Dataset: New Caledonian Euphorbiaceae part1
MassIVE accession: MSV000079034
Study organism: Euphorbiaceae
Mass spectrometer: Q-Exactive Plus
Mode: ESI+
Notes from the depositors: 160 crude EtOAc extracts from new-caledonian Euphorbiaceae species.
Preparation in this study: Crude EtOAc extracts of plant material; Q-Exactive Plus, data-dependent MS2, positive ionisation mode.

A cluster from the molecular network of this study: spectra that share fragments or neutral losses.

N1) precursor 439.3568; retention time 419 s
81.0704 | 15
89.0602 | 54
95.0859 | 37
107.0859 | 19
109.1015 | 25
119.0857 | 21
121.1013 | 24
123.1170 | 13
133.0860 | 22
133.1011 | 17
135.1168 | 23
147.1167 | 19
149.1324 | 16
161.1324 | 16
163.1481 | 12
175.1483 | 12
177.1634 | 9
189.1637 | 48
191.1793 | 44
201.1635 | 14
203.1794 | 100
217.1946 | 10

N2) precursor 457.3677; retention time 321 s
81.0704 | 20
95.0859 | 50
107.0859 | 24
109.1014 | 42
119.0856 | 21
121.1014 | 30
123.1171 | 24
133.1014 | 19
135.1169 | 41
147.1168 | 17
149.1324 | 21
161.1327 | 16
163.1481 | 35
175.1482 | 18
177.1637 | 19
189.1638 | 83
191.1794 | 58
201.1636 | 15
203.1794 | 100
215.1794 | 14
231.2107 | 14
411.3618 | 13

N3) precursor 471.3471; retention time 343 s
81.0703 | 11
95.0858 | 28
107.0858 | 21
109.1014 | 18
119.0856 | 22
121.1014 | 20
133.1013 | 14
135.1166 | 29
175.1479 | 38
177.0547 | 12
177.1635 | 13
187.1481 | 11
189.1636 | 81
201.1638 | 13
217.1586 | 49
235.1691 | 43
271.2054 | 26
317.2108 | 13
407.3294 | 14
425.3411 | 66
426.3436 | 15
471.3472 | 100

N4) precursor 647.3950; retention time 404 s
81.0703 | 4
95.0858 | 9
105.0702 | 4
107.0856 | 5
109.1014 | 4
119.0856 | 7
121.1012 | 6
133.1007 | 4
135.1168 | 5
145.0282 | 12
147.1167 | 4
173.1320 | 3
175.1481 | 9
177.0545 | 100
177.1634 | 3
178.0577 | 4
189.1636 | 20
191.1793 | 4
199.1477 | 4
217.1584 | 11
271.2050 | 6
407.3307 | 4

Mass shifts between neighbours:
N1 to N2: +18.0109, +H2O
N2 to N3: +13.9794, +O -H2
N3 to N4: +176.0479, +C10H8O3

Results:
N2: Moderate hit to Ursolic acid, CC1CCC2(C(=O)O)CCC3(C)C(=CCC4C5(C)CCC(O)C(C)(C)C5CCC43C)C2C1C; C30H48O3 as [M+H]+. The formula is firmer than the structure. Alternative with the same formula: Oleanolic acid (CC1(C)CCC2(C(=O)O)CCC3(C)C(=CCC4C5(C)CCC(O)C(C)(C)C5CCC43C)C2C1).
N1: Level 2: Oleanolic acid | C30H48O3 | [M+H-H2O]+ | CC1(C)CCC2(C(=O)O)CCC3(C)C(=CCC4C5(C)CCC(O)C(C)(C)C5CCC43C)C2C1 Ambiguous: Ursolic acid (CC1CCC2(C(=O)O)CCC3(C)C(=CCC4C5(C)CCC(O)C(C)(C)C5CCC43C)C2C1C) fits too.
N3: [M+H]+ of C30H46O4. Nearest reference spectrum enoxolone, CC1(C(=O)O)CCC2(C)CCC3(C)C(=CC(=O)C4C5(C)CCC(O)C(C)(C)C5CCC43C)C2C1; the fit is partial, so an isomer is as likely. The isomer CC1(C(=O)O)CCC2(C)CCC3(C)C(=C2C1)CC(=O)C1C2(C)CCC(O)C(C)(C)C2CCC13C fits about as well.
N4: Propagated from N3 (+C10H8O3): C40H54O7 as [M+H]+. Most simply a feruloyl group added, position undetermined.
